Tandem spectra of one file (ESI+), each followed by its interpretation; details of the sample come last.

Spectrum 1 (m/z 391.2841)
s [50-100%] | 355.263 [C24H35O2+ loss of 2 H2O], 373.273 [C24H37O3+ loss of H2O]
m [10-50%] | 309.258 [C23H33+ loss of CH6O4], 327.269 [C23H35O+ loss of CH2O2 + H2O], 337.253 [C24H33O+ loss of 3 H2O], 356.268, 374.276, 391.282 [precursor]
w [0-10%] | 133.101 [C10H13+], 147.116 [C11H15+], 161.132 [C12H17+], 175.148 [C13H19+], 187.147 [C14H19+], 199.148 [C15H19+], 201.164 [C15H21+], 213.162 [C16H21+], 215.178 [C16H23+], 328.270
Assignment: [M+H]+ of C24H38O4. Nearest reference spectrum 12-Ketolithocholic acid, CC(CCC(=O)O)C1CCC2C3CCC4CC(O)CCC4(C)C3CC(=O)C12C; the fit is partial, so an isomer is as likely. Belongs to Lipids and lipid-like molecules > Steroids and steroid derivatives. tR 4.9 min.

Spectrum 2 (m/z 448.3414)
s [50-100%] | 430.331 [C27H44NO3+ loss of H2O]
m [10-50%] | 431.334, 448.340 [precursor]
w [0-10%] | 128.071 [C6H10NO2+], 161.131 [C12H17+], 273.222, 428.315, 432.337
Assignment: The ion is C27H46NO4+. Class: Steroids and steroid derivatives. (p = 1.00). tR 3.8 min.

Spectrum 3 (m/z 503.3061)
s [50-100%] | 89.060 [C4H9O2+ from *CCOCCO], 133.085 [C6H13O3+ from *CCOCCOCCO], 177.111 [C8H17O4+ from *CCOCCOCCOCCO], 503.305 [precursor]
m [10-50%] | 221.138 [C10H21O5+ from *CCOCCOCCOCCOCCO]
w [0-10%] | 87.044 [C4H7O2+], 90.062, 131.070 [C6H11O3+], 134.089, 175.096 [C8H15O4+], 178.115, 265.164 [C12H25O6+ from *CCOCCOCCOCCOCCOCCO], 283.174 [C12H27O7+ from *OCCOCCOCCOCCOCCOCCO], 309.189, 353.214, 371.228, 415.255, 459.277
Assignment: C22H46O12, seen as [M+H]+. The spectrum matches undecaethylene glycol, OCCOCCOCCOCCOCCOCCOCCOCCOCCOCCOCCO (MSI level 2). (Organic oxygen compounds / Organooxygen compounds). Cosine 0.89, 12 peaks. tR 2.8 min.

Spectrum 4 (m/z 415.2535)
s [50-100%] | 89.060 [C4H9O2+ from *CCOCCO], 133.085 [C6H13O3+ from *CCOCCOCCO], 177.111 [C8H17O4+ from *CCOCCOCCOCCO], 415.253 [precursor]
m [10-50%] | 221.138 [C10H21O5+ from *CCOCCOCCOCCOCCO]
w [0-10%] | 87.044 [C4H7O2+], 90.063, 131.070 [C6H11O3+], 134.089, 178.114, 239.149 [C10H23O6+ from *OCCOCCOCCOCCOCCO], 265.163 [C12H25O6+ from *CCOCCOCCOCCOCCOCCO], 283.175 [C12H27O7+ from *OCCOCCOCCOCCOCCOCCO], 309.188 [C14H29O7+ from *CCOCCOCCOCCOCCOCCOCCO], 327.199 [C14H31O8+ from *OCCOCCOCCOCCOCCOCCOCCO], 371.228 [C16H35O9+ loss of C2H4O]
Assignment: Neutral formula C18H38O10 ([M+H]+); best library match Nonaethylene glycol, SMILES OCCOCCOCCOCCOCCOCCOCCOCCOCCO. Stereochemistry is not determined. (Organooxygen compounds). tR 2.6 min.

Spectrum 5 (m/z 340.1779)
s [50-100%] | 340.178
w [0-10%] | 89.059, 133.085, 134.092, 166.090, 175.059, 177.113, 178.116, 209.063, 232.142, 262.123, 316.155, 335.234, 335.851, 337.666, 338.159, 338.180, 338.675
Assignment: No annotation. tR 3.1 min.

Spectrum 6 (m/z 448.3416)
s [50-100%] | 430.332 [C27H44NO3+ loss of H2O]
m [10-50%] | 431.336, 448.340 [precursor]
w [0-10%] | 128.070 [C6H10NO2+], 161.133, 255.218, 428.315, 432.331
Assignment: The ion is C27H46NO4+. Class: Steroids and steroid derivatives. (p = 1.00). tR 3.8 min.

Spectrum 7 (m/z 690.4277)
s [50-100%] | 215.128 [C11H19O4+], 690.426 [precursor]
m [10-50%] | 133.086 [C6H13O3+], 259.153 [C13H23O5+], 303.180 [C15H27O6+]
w [0-10%] | 89.059, 197.119, 206.086, 216.134, 241.140, 260.158, 302.132, 347.181, 397.171, 479.291, 529.731, 649.890, 673.395 [C31H61O15+ loss of NH3]
Assignment: Likely formula C31H60O15 ([M+NH4]+, ion C31H64NO15+). (p = 0.92). tR 4.0 min.
Structure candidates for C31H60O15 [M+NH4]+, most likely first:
O=C(O)CCCCCCCC(=O)OCCOCCOCCOCCOCCOCCOCCOCCOCCOCCOCCO (in silico), p=20%
something else, p=80%

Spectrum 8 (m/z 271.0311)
s [50-100%] | 156.011 [C6H6NO2S+ from *S(=O)(=O)c1ccc(N)cc1], 271.031 [precursor]
m [10-50%] | 92.049 [C6H6N+ from *c1ccc(N)cc1], 108.044 [C6H6NO+]
w [0-10%] | 116.027 [C3H6N3S+], 157.013
Assignment: Level 2: sulfamethizole | C9H10N4O2S2 | [M+H]+ | Cc1nnc(NS(=O)(=O)c2ccc(N)cc2)s1. (Benzenoids > Benzene and substituted derivatives). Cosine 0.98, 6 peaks. tR 2.5 min.

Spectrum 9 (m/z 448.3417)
s [50-100%] | 430.329 [C27H44NO3+ loss of H2O]
m [10-50%] | 133.084, 161.132 [C12H17+], 177.110, 431.337, 448.344 [precursor]
w [0-10%] | 87.043 [C4H7O2+], 89.061, 102.067, 124.080, 128.070 [C6H10NO2+], 146.095 [C10H12N+], 147.117 [C11H15+], 155.821, 164.797, 237.134, 303.125, 432.338
Assignment: The ion is C27H46NO4+. Class: Steroids and steroid derivatives. (p = 0.97). tR 3.7 min.

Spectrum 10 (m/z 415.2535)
s [50-100%] | 89.060 [C4H9O2+ from *CCOCCO], 133.085 [C6H13O3+ from *CCOCCOCCO], 177.111 [C8H17O4+ from *CCOCCOCCOCCO], 415.254 [precursor]
m [10-50%] | 221.136 [C10H21O5+ from *CCOCCOCCOCCOCCO]
w [0-10%] | 87.043 [C4H7O2+], 90.063, 107.071 [C4H11O3+ from *OCCOCCO], 131.069 [C6H11O3+], 134.088, 175.095 [C8H15O4+], 178.114, 239.148 [C10H23O6+ from *OCCOCCOCCOCCOCCO], 265.168, 283.175 [C12H27O7+ from *OCCOCCOCCOCCOCCOCCO], 309.187, 327.200 [C14H31O8+ from *OCCOCCOCCOCCOCCOCCOCCO], 371.228 [C16H35O9+ loss of C2H4O]
Assignment: Nonaethylene glycol, C18H38O10, [M+H]+, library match (level 2). SMILES OCCOCCOCCOCCOCCOCCOCCOCCOCCO Isomers are not excluded. (Organic oxygen compounds > Organooxygen compounds). tR 2.6 min.

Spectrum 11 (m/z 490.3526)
s [50-100%] | 430.333 [C27H44NO3+ loss of C2H4O2], 490.354 [precursor]
m [10-50%] | 412.320 [C27H42NO2+ loss of C2H6O3], 431.331, 472.337 [C29H46NO4+ loss of H2O]
w [0-10%] | 133.099, 135.115, 215.178 [C16H23+], 255.209 [C19H27+], 273.222 [C19H29O+], 274.225, 355.171, 357.279 [C24H37O2+], 358.284, 383.292 [C26H39O2+], 402.328, 413.321, 488.253
Assignment: The ion is C29H48NO5+. (p = 0.92). tR 4.2 min.

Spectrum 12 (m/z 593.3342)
s [50-100%] | 180.102 [C10H14NO2+], 303.169 [C17H23N2O3+]
m [10-50%] | 181.105, 304.172, 343.165 [C19H23N2O4+], 468.251, 593.334 [precursor]
w [0-10%] | 120.080, 124.075 [C7H10NO+], 162.091, 164.069, 165.074, 305.184 [C17H25N2O3+], 344.170, 469.253, 470.270 [C31H36NO3+], 471.279, 591.363
Assignment: Likely formula C33H44N4O6 ([M+H]+, ion C33H45N4O6+). Class: Tetrapyrroles and derivatives. (p = 0.97). tR 4.7 min.
Structure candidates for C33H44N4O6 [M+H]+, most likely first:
Urobilinogen, CCC1=C(C)C(Cc2[nH]c(Cc3[nH]c(CC4NC(=O)C(C)=C4CC)c(C)c3CCC(=O)O)c(CCC(=O)O)c2C)NC1=O, p=47%
CCC1=C(C)C(Cc2[nH]c(Cc3[nH]c(CC4NC(=O)C(CC)=C4C)c(C)c3CCC(=O)O)c(CCC(=O)O)c2C)NC1=O, p=14%
something else, p=39%

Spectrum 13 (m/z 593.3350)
s [50-100%] | 180.101 [C10H14NO2+], 303.169 [C17H23N2O3+]
m [10-50%] | 181.105, 304.172, 343.161 [C14H23N4O6+], 468.249, 593.332 [precursor]
w [0-10%] | 138.093, 164.072, 182.109, 221.138, 285.154, 291.171, 303.121, 305.175, 344.166 [C23H22NO2+], 469.244, 591.377
Assignment: Likely formula C33H44N4O6 ([M+H]+, ion C33H45N4O6+). Class: Tetrapyrroles and derivatives. (p = 0.96). tR 4.7 min.
Structure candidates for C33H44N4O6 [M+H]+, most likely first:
Urobilinogen, CCC1=C(C)C(Cc2[nH]c(Cc3[nH]c(CC4NC(=O)C(C)=C4CC)c(C)c3CCC(=O)O)c(CCC(=O)O)c2C)NC1=O, p=47%
CCC1=C(C)C(Cc2[nH]c(Cc3[nH]c(CC4NC(=O)C(CC)=C4C)c(C)c3CCC(=O)O)c(CCC(=O)O)c2C)NC1=O, p=14%
something else, p=39%

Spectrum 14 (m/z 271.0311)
s [50-100%] | 156.011 [C6H6NO2S+ from *S(=O)(=O)c1ccc(N)cc1]
m [10-50%] | 92.049 [C6H6N+ from *c1ccc(N)cc1], 108.044 [C6H6NO+], 271.031 [precursor]
w [0-10%] | 116.028 [C3H6N3S+], 157.013
Assignment: C9H10N4O2S2, seen as [M+H]+. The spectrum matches sulfamethizole, Cc1nnc(NS(=O)(=O)c2ccc(N)cc2)s1 (MSI level 2). Compound class: Benzenoids > Benzene and substituted derivatives. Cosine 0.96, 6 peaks. tR 2.5 min.

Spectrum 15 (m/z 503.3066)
s [50-100%] | 89.059 [C4H9O2+ from *CCOCCO], 133.085 [C6H13O3+ from *CCOCCOCCO], 503.306 [precursor]
m [10-50%] | 177.112 [C8H17O4+ from *CCOCCOCCOCCO], 221.139 [C10H21O5+ from *CCOCCOCCOCCOCCO]
w [0-10%] | 90.063, 131.071 [C6H11O3+], 134.087, 175.099, 178.115, 219.122, 265.163 [C12H25O6+ from *CCOCCOCCOCCOCCOCCO], 283.172 [C12H27O7+ from *OCCOCCOCCOCCOCCOCCO], 309.187, 353.211, 371.230, 415.247, 459.276
Assignment: Putatively undecaethylene glycol (C22H46O12, [M+H]+): OCCOCCOCCOCCOCCOCCOCCOCCOCCOCCOCCO Regioisomers cannot be ruled out by MS2. Compound class: Organic oxygen compounds / Organooxygen compounds. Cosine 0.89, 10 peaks. tR 2.8 min.

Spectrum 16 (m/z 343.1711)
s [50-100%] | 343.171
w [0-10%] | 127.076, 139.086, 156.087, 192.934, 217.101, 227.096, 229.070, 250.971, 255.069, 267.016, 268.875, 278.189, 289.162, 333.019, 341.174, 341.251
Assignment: Not annotated. tR 3.5 min.

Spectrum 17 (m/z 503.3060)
s [50-100%] | 89.060 [C4H9O2+ from *CCOCCO], 133.085 [C6H13O3+ from *CCOCCOCCO], 177.111 [C8H17O4+ from *CCOCCOCCOCCO], 503.305 [precursor]
m [10-50%] | 221.138 [C10H21O5+ from *CCOCCOCCOCCOCCO]
w [0-10%] | 87.044 [C4H7O2+], 90.062, 131.070 [C6H11O3+], 134.088, 175.095 [C8H15O4+], 178.115, 265.163 [C12H25O6+ from *CCOCCOCCOCCOCCOCCO], 283.175 [C12H27O7+ from *OCCOCCOCCOCCOCCOCCO], 309.190, 327.203 [C14H31O8+ from *OCCOCCOCCOCCOCCOCCOCCO], 371.227, 415.254, 459.279
Assignment: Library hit: undecaethylene glycol; C22H46O12; [M+H]+; OCCOCCOCCOCCOCCOCCOCCOCCOCCOCCOCCO. Regioisomers cannot be ruled out by MS2. (Organic oxygen compounds / Organooxygen compounds). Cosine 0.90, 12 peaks. tR 2.8 min.

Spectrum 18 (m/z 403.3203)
s [50-100%] | 385.308 [C26H41O2+ loss of H2O], 403.319 [precursor]
m [10-50%] | 145.101 [C11H13+], 227.176, 257.190 [C18H25O+], 341.277, 367.299 [C26H39O+ loss of 2 H2O], 386.314, 387.317
w [0-10%] | 105.061, 117.962, 119.082, 123.117 [C9H15+], 147.114, 195.140, 295.904, 339.080, 385.269
Assignment: The ion is C26H43O3+. (p = 0.93). tR 4.6 min.

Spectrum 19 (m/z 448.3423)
s [50-100%] | 430.334 [C27H44NO3+ loss of H2O]
m [10-50%] | 89.059, 124.081, 133.086, 177.112, 428.314, 431.337, 448.342 [precursor]
w [0-10%] | 90.062, 102.066, 114.093, 146.093, 155.103, 166.094, 199.127, 274.222, 432.335, 446.204
Assignment: The ion is C27H46NO4+. Class: Steroids and steroid derivatives. (p = 0.91). tR 3.7 min.

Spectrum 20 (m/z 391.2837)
s [50-100%] | 355.262 [C24H35O2+ loss of 2 H2O], 373.273 [C24H37O3+ loss of H2O]
m [10-50%] | 147.117 [C11H15+], 161.131 [C12H17+], 215.179 [C16H23+], 309.255 [C23H33+ loss of CH6O4], 327.266 [C23H35O+ loss of CH2O2 + H2O], 337.251 [C24H33O+ loss of 3 H2O], 356.267, 374.278, 391.284 [precursor]
w [0-10%] | 133.101 [C10H13+], 173.133 [C13H17+], 175.147 [C13H19+], 185.131 [C14H17+], 199.148 [C15H19+], 201.162 [C15H21+], 328.273
Assignment: Level 3: C24H38O4 | [M+H]+ | 12-Ketolithocholic acid or isomer | CC(CCC(=O)O)C1CCC2C3CCC4CC(O)CCC4(C)C3CC(=O)C12C. Class: Steroids and steroid derivatives. tR 4.9 min.

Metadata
Organism: Homo sapiens
MS platform: maXis impact HD
Method: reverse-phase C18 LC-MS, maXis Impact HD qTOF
Extract: 90% ethanol-water
Material: stool (fecal swab)
Data set: American Gut Phase 1 - Metabolomics
Repository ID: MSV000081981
